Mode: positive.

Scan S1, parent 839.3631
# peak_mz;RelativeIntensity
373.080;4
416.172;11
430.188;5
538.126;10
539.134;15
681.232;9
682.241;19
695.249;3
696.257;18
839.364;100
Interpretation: Unknown. It comes off at 11.2 min.

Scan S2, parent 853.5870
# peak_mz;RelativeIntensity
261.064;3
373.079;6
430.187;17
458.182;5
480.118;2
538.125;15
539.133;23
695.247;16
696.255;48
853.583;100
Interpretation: No annotation. It comes off at 11.3 min.

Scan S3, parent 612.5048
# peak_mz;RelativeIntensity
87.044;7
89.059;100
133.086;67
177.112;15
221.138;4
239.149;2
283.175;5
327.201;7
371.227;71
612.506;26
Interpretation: Likely formula C32H66O9 ([M+NH4]+, ion C32H70NO9+). Confidence 0.95. It comes off at 11.3 min.
Structure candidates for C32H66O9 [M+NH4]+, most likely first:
- CCCCCCCCCCCCCCCCOCCOCCOCCOCCOCCOCCOCCOCCO, p=49%
- CCCCCCCCCCCCCCC(C)OCCOCCOCCOCCOCCOCCOCCOCCO (in silico), p=3%
- not listed, p=48%
Assigned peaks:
- 87.044 C4H7O2+
- 283.175 C12H27O7+
- 327.201 C14H31O8+
- 371.227 C16H35O9+
- 612.506 precursor

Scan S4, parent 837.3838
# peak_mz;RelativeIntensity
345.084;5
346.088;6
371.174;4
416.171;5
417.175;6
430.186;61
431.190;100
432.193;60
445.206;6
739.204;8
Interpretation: Not annotated. It comes off at 11.3 min.

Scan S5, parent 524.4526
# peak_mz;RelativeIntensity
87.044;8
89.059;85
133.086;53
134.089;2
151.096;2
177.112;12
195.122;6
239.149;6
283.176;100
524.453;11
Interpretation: Likely formula C28H58O7 ([M+NH4]+, ion C28H62NO7+). Confidence 0.94. It comes off at 11.4 min.
Structure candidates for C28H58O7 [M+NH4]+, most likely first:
- CCCCCCCCCCCCCCCCOCCOCCOCCOCCOCCOCCO, p=45%
- CCCCCCCCCCCCCCC(C)OCCOCCOCCOCCOCCOCCO (in silico), p=4%
- not listed, p=51%
Assigned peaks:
- 87.044 C4H7O2+
- 195.122 C8H19O5+
- 239.149 C10H23O6+
- 283.176 C12H27O7+
- 524.453 precursor

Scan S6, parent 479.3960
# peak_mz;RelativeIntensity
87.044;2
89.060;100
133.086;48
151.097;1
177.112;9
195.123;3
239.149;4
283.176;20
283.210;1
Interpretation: Likely formula C26H54O7 ([M+H]+, ion C26H55O7+). Confidence 0.98. It comes off at 11.4 min.
Structure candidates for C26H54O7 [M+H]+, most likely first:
- 3,6,9,12,15,18-Hexaoxadotriacontan-1-ol, CCCCCCCCCCCCCCOCCOCCOCCOCCOCCOCCO, p=29%
- CCCCCCCCCCCCC(C)OCCOCCOCCOCCOCCOCCO (in silico), p=5%
- not listed, p=66%
Assigned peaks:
- 239.149 C10H23O6+

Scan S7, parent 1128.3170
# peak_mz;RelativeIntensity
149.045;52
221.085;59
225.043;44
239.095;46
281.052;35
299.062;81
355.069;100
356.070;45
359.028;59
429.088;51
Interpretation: No confident match or formula. It comes off at 11.4 min.

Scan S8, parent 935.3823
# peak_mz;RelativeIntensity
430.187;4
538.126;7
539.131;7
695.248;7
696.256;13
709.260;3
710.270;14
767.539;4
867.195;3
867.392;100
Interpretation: Unassigned. It comes off at 11.4 min.

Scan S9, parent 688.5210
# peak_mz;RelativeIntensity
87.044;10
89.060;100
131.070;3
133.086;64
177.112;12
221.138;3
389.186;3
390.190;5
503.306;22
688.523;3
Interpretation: Likely formula C34H70O12 ([M+NH4]+, ion C34H74NO12+). Confidence 0.89. It comes off at 11.5 min.
Structure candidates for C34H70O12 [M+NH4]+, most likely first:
- CCCCCCCCCCCCOCCOCCOCCOCCOCCOCCOCCOCCOCCOCCOCCO, p=36%
- CCCCCCCCCCC(C)OCCOCCOCCOCCOCCOCCOCCOCCOCCOCCOCCO (in silico), p=4%
- not listed, p=60%
Assigned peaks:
- 87.044 C4H7O2+
- 89.060 C4H9O2+
- 133.086 C6H13O3+
- 177.112 C8H17O4+
- 503.306 C22H47O12+ loss of C12H27N
- 688.523 precursor

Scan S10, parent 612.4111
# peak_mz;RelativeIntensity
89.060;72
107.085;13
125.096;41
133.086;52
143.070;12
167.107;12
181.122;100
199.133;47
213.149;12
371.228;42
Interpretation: Likely formula C33H54O9 ([M+NH4]+, ion C33H58NO9+). Confidence 0.98. It comes off at 11.5 min.
Assigned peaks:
- 107.085 C8H11+
- 125.096 C8H13O+
- 143.070 C7H11O3+
- 167.107 C10H15O2+
- 181.122 C11H17O2+
- 199.133 C11H19O3+
- 213.149 C12H21O3+
- 371.228 C16H35O9+

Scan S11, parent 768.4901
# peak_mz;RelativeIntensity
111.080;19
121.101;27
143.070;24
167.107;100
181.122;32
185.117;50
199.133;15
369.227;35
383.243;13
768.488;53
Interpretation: [M+NH4]+, C41H66O12, CC1CC2CCC(O2)C(C)C(=O)OC(CC)CC2CCC(O2)C(C)C(=O)OC(C)CC2CCC(O2)C(C)C(=O)OC(C)CC2CCC(O2)C(C)C(=O)O1, Monactin [level 2]. It comes off at 11.6 min.
Assigned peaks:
- 111.080 C7H11O+
- 121.101 C9H13+
- 143.070 C7H11O3+
- 167.107 C10H15O2+
- 181.122 C11H17O2+
- 185.117 C10H17O3+
- 199.133 C11H19O3+
- 369.227 C20H33O6+
- 383.243 C21H35O6+
- 768.488 precursor

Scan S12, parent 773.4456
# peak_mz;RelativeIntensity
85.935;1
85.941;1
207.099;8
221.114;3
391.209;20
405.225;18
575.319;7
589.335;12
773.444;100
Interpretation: C41H66O12, seen as [M+Na]+. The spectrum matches Monactin, C1CC2OC1CC(C)OC(=O)C(C)C1CCC(CC(CC)OC(=O)C(C)C3CCC(CC(C)OC(=O)C(C)C4CCC(CC(C)OC(=O)C2C)O4)O3)O1 (MSI level 2). It comes off at 11.6 min.
Assigned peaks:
- 207.099 C10H16NaO3+
- 221.114 C11H18NaO3+
- 391.209 C20H32NaO6+
- 405.225 C21H34NaO6+
- 575.319 C30H48NaO9+ loss of C11H18O3
- 773.444 precursor

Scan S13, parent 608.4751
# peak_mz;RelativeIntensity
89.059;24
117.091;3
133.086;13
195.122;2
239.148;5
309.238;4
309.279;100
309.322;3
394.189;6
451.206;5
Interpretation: Likely formula C32H62O9 ([M+NH4]+, ion C32H66NO9+). Confidence 0.97. It comes off at 11.7 min.
Structure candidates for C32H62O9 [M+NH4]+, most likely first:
- CCCCCCCCC=CCCCCCCCC(=O)OCCOCCOCCOCCOCCOCCOCCO (in silico), p=21%
- not listed, p=79%
Assigned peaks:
- 239.148 C10H23O6+
- 309.279 C20H37O2+

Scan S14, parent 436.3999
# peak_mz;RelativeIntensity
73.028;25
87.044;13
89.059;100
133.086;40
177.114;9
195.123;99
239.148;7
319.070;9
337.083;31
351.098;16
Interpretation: Likely formula C24H50O5 ([M+NH4]+, ion C24H54NO5+). Likely class: Organooxygen compounds. Confidence 0.91. It comes off at 11.7 min.
Structure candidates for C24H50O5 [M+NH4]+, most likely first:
- 2-[2-[2-(2-hexadecoxyethoxy)ethoxy]ethoxy]ethanol, CCCCCCCCCCCCCCCCOCCOCCOCCOCCO, p=51%
- not listed, p=49%
Assigned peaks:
- 73.028 C3H5O2+
- 87.044 C4H7O2+
- 195.123 C8H19O5+

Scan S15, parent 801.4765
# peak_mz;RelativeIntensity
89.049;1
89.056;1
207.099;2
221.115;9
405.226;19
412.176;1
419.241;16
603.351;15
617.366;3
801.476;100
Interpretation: Neutral formula C43H70O12 ([M+Na]+); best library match Trinactin, SMILES CCC1CC2CCC(O2)C(C)C(=O)OC(CC)CC2CCC(O2)C(C)C(=O)OC(CC)CC2CCC(O2)C(C)C(=O)OC(C)CC2CCC(O2)C(C)C(=O)O1. It comes off at 11.8 min.
Assigned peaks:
- 207.099 C10H16NaO3+
- 221.115 C11H18NaO3+
- 405.226 C21H34NaO6+
- 419.241 C22H36NaO6+
- 801.476 precursor

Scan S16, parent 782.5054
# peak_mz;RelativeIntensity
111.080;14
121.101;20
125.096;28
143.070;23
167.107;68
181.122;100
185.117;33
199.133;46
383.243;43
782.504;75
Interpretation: Neutral formula C42H68O12 ([M+NH4]+); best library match Dinactin, SMILES CCC1CC2CCC(O2)C(C)C(=O)OC(C)CC2CCC(O2)C(C)C(=O)OC(CC)CC2CCC(O2)C(C)C(=O)OC(C)CC2CCC(O2)C(C)C(=O)O1. It comes off at 11.8 min.
Assigned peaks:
- 111.080 C7H11O+
- 121.101 C9H13+
- 125.096 C8H13O+
- 143.070 C7H11O3+
- 167.107 C10H15O2+
- 181.122 C11H17O2+
- 185.117 C10H17O3+
- 199.133 C11H19O3+
- 383.243 C21H35O6+
- 782.504 precursor

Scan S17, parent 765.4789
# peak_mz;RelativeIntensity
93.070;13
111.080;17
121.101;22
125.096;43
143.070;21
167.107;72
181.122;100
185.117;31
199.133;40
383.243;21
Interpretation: Ion formula C42H69O12+; adduct and structure open. Confidence 0.99. It comes off at 11.8 min.
Assigned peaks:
- 93.070 C7H9+
- 111.080 C7H11O+
- 121.101 C9H13+
- 125.096 C8H13O+
- 143.070 C7H11O3+
- 167.107 C10H15O2+
- 181.122 C11H17O2+
- 185.117 C10H17O3+
- 199.133 C11H19O3+
- 383.243 C21H35O6+

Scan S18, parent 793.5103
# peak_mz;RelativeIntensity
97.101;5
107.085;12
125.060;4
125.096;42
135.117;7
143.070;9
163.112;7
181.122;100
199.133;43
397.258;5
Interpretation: Ion formula C44H73O12+; adduct and structure open. Confidence 1.00. It comes off at 11.9 min.
Assigned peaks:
- 97.101 C7H13+
- 107.085 C8H11+
- 125.096 C8H13O+
- 135.117 C10H15+
- 143.070 C7H11O3+
- 163.112 C11H15O+
- 181.122 C11H17O2+
- 199.133 C11H19O3+
- 397.258 C22H37O6+

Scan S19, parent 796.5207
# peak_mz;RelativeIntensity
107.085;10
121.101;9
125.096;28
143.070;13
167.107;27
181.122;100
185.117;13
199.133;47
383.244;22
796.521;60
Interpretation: [M+NH4]+, C43H70O12, CC1CC2CCC(O2)C(C)C(=O)OC(CC)CC2CCC(O2)C(C)C(=O)OC(CC)CC2CCC(O2)C(C)C(=O)OC(CC)CC2CCC(O2)C(C)C(=O)O1, Trinactin [level 2]. It comes off at 11.9 min.
Assigned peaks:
- 107.085 C8H11+
- 121.101 C9H13+
- 125.096 C8H13O+
- 143.070 C7H11O3+
- 167.107 C10H15O2+
- 181.122 C11H17O2+
- 185.117 C10H17O3+
- 199.133 C11H19O3+
- 383.244 C21H35O6+
- 796.521 precursor

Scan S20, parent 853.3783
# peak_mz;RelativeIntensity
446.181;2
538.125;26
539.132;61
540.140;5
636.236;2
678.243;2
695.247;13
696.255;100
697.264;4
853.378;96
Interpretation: No annotation. It comes off at 11.9 min.

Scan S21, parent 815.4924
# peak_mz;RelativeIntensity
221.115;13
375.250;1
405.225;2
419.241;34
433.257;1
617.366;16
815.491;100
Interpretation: Ion formula C44H72NaO12+; adduct and structure open. Confidence 0.97. It comes off at 12.1 min.
Assigned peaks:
- 221.115 C11H18NaO3+
- 405.225 C21H34NaO6+
- 419.241 C22H36NaO6+
- 815.491 precursor

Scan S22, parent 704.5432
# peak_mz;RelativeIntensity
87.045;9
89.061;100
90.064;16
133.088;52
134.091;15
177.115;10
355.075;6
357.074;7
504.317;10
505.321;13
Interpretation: Not annotated. It comes off at 12.1 min.

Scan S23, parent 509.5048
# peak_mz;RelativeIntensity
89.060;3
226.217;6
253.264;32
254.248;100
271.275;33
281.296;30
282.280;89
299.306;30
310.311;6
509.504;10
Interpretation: Likely formula C32H64N2O2 ([M+H]+, ion C32H65N2O2+). Confidence 0.93. It comes off at 12.4 min.
Structure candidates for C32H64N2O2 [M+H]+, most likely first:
- N-[2-(tetradecanoylamino)ethyl]hexadecanamide, CCCCCCCCCCCCCCCC(=O)NCCNC(=O)CCCCCCCCCCCCC, p=50%
- not listed, p=50%
Assigned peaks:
- 226.217 C14H28NO+
- 253.264 C16H33N2+
- 254.248 C16H32NO+
- 271.275 C16H35N2O+
- 281.296 C18H37N2+
- 282.280 C18H36NO+
- 299.306 C18H39N2O+
- 310.311 C20H40NO+ loss of C12H25NO
- 509.504 precursor

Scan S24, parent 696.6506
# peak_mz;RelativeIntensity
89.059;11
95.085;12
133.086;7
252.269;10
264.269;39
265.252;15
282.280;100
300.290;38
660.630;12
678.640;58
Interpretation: Likely formula C43H85NO5 ([M+H]+, ion C43H86NO5+). Likely class: Sphingolipids. Confidence 0.98. It comes off at 12.6 min.
Assigned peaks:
- 95.085 C7H11+
- 252.269 C17H34N+
- 264.269 C18H34N+
- 265.252 C18H33O+
- 282.280 C18H36NO+
- 300.290 C18H38NO2+
- 660.630 C43H82NO3+ loss of 2 H2O
- 678.640 C43H84NO4+ loss of H2O

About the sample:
Source: Amycolatopsis japonicum
MS platform: Orbitrap ID-X
Preparation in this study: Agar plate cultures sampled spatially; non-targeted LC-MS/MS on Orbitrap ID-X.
Sample metadata: genotype: EDDS gene deletion mutant; setting: agar plate
Dataset: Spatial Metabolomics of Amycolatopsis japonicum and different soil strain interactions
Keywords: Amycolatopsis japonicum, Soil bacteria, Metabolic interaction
